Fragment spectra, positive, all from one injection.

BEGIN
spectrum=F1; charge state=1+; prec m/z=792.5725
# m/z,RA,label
184.073,11,
339.289,999,C21H39O3+
603.532,32,
739.522,13,
757.538,77,C42H78O9P+
775.548,229,C42H80O10P+
792.571,210,precursor
END
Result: C42H83NO10P+; most likely C42H79O10P as [M+NH4]+. No structure assigned. Class: Glycerophospholipids. Elutes at 346 s.

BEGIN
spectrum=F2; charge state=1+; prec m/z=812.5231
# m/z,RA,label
339.288,16,
385.270,14,
625.515,19,
626.522,22,
627.533,731,C41H71O4+
671.505,282,C45H67O4+
730.523,10,
812.533,999,
END
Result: Lipid: PE 42:10 (C47H74NO8P, [M+H]+). Elutes at 351 s.

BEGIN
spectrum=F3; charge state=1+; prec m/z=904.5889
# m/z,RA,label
339.288,56,C21H39O3+
627.533,999,C41H71O4+
887.564,154,C47H84O13P+
904.590,150,precursor
END
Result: C47H87NO13P+; most likely C47H83O13P as [M+NH4]+. No structure assigned. Class: Glycerophospholipids. Elutes at 352 s.

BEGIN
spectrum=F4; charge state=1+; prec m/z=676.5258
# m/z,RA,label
125.003,7,
184.073,220,C5H15NO4P+
478.342,6,
535.470,392,C34H63O4+
641.511,23,
676.520,999,precursor
END
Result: [M+H]+ of PC O-29:1, C37H74NO7P (rule-based lipid annotation). Elutes at 353 s.

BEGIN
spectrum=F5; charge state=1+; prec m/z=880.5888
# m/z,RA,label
184.072,119,C5H15NO4P+
556.524,9,
603.533,627,C39H71O4+
863.560,97,C45H84O13P+
880.585,999,precursor
END
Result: C45H87NO13P+; most likely C45H83O13P as [M+NH4]+. No structure assigned. Class: Glycerophospholipids. Elutes at 355 s.

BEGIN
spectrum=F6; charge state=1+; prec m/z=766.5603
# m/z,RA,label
184.071,15,
339.289,14,
575.682,10,
577.519,999,C37H69O4+
623.498,26,
624.496,28,
625.509,304,
749.533,101,C40H78O10P+
END
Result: Lipid: PG 34:1 (C40H77O10P, [M+NH4]+). Only the total of carbons and double bonds is known. Elutes at 361 s.

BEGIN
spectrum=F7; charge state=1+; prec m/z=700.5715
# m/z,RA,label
252.269,42,C17H34N+
256.261,11,
264.269,420,C18H34N+
282.279,57,C18H36NO+
490.497,30,
502.498,162,C34H64NO+
504.515,33,
520.509,568,C34H66NO2+
538.519,81,C34H68NO3+
682.561,999,C40H76NO7+
700.572,356,precursor
END
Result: HexCer 18:1;O2/16:0, C40H77NO8, [M+H]+; hexosylceramide by its class-specific fragments. Elutes at 368 s.

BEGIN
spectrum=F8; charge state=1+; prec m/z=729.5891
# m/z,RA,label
125.000,6,
184.073,331,C5H15NO4P+
587.498,13,
587.528,5,
588.506,194,
711.589,6,
727.249,9,
729.589,999,precursor
END
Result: Lipid: SM 36:2;O2 (C41H81N2O6P, [M+H]+). Elutes at 371 s.

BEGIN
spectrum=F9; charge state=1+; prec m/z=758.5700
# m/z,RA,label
86.098,13,
125.000,30,C2H6O4P+
166.062,7,
184.073,297,C5H15NO4P+
184.856,16,
184.961,20,
185.067,7,
185.167,14,
476.311,6,
494.323,7,
504.342,5,
520.341,8,
522.354,10,
575.503,10,
756.151,56,
758.567,999,precursor
END
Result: PC 34:2, C42H80NO8P, [M+H]+; phosphatidylcholine by its class-specific fragments. Elutes at 376 s.

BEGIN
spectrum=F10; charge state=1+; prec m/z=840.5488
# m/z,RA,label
184.072,13,
368.327,5,
413.304,19,
627.534,22,C41H71O4+
628.549,5,
653.550,30,C43H73O4+
654.558,67,
655.559,324,
699.534,467,C47H71O4+
780.486,5,
782.573,175,
808.590,32,
840.555,999,precursor
END
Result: [M+H]+ of PE 44:10, C49H78NO8P (rule-based lipid annotation). Only the total of carbons and double bonds is known. Elutes at 378 s.

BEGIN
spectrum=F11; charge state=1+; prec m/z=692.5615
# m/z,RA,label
184.073,251,C5H15NO4P+
313.278,7,
314.276,7,
549.479,29,
550.488,60,
551.493,308,
690.351,5,
692.557,999,precursor
END
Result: [M+H]+ of PC O-30:0, C38H78NO7P (rule-based lipid annotation). Sum composition; the individual chains are not resolved. Elutes at 378 s.

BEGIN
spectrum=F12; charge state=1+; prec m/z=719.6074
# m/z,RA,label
124.999,8,
184.073,384,C5H15NO4P+
185.076,10,
575.504,10,
576.506,71,
577.507,55,
578.512,261,
701.593,5,
717.318,7,
719.601,999,precursor
END
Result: Lipid: SM 35:0;O2 (C40H83N2O6P, [M+H]+). Only the total of carbons and double bonds is known. Elutes at 378 s.

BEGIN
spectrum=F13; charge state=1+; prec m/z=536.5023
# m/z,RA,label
236.236,28,
250.253,52,C17H32N+
256.263,11,
262.253,648,C18H32N+
264.269,20,
280.264,93,C18H34NO+
488.483,26,
500.483,90,C34H62NO+
518.493,999,C34H64NO2+
536.504,228,precursor
END
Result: C34H66NO3+; most likely C34H65NO3 as [M+H]+. No structure assigned. Class: Sphingolipids. Elutes at 381 s.

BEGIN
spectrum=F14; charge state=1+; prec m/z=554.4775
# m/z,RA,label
95.090,13,
121.103,27,
135.112,14,
149.134,11,
209.194,14,
237.220,13,
255.194,53,C15H27O3+
257.212,50,C15H29O3+
283.225,455,C17H31O3+
285.240,16,
309.238,17,
311.257,532,C19H35O3+
337.273,60,C21H37O3+
339.290,100,C21H39O3+
518.511,14,
519.436,999,
519.540,19,
537.448,67,C33H61O5+
537.474,26,
554.476,517,precursor
END
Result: Fragments are those of a diacylglycerol. Mass fits DG 14:1_16:1, C33H60O5, as [M+NH4]+. Double-bond positions are not determined. Elutes at 383 s.

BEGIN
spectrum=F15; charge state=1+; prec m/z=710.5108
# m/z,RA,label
95.085,15,
175.142,18,
185.142,10,
203.176,19,
252.266,11,
265.257,6,
269.229,17,
330.286,10,
347.257,7,
350.243,166,C17H37NO4P+
350.352,13,
361.272,386,C23H37O3+
424.271,18,
484.262,15,
569.464,19,
569.500,133,
692.503,9,
708.245,14,
710.509,999,precursor
END
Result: The ion is C40H73NO7P+. Class: Glycerophospholipids. Elutes at 384 s.

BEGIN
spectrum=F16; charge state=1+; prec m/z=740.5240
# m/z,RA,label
203.180,11,
313.273,122,C19H37O3+
330.280,13,
599.501,999,C39H67O4+
740.520,473,precursor
END
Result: The ion is C41H75NO8P+. Class: Glycerophospholipids. Elutes at 384 s.

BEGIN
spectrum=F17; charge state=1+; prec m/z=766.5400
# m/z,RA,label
119.086,10,
133.101,11,
135.117,10,
203.179,37,
265.252,32,
269.227,29,
308.294,14,
330.279,49,C22H36NO+
337.273,11,
339.288,215,C21H39O3+
361.274,30,
393.300,27,
462.296,19,
480.306,28,
623.525,31,
625.516,999,
626.562,25,
626.960,29,
627.158,53,
627.350,13,
627.532,31,
764.090,30,
766.535,357,precursor
END
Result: Level 3: PE 38:5 | C43H76NO8P | [M+H]+. Sum composition; the individual chains are not resolved. Elutes at 384 s.

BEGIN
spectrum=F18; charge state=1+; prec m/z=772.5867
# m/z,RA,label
86.097,8,
124.999,20,C2H6O4P+
184.072,243,C5H15NO4P+
508.339,8,
522.353,8,
589.514,7,
770.119,34,
772.581,999,precursor
END
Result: The ion is C43H83NO8P+. Class: Glycerophospholipids. Elutes at 384 s.

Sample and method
Organism or sample type: Homo sapiens
Study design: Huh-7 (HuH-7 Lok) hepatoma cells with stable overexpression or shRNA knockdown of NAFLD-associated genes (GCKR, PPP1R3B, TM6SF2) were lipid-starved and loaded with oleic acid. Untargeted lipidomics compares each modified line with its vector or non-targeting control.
Treatment: oleic acid 200 uM
Medium: delipidated serum DMEM
Strain: HuH-7 Lok
Time: 24 h
Genotype: PPP1R3B knockdown (shRNA 2640)
Method: positive mode QTOF lipidomics
Material: cultured hepatoma cells
Data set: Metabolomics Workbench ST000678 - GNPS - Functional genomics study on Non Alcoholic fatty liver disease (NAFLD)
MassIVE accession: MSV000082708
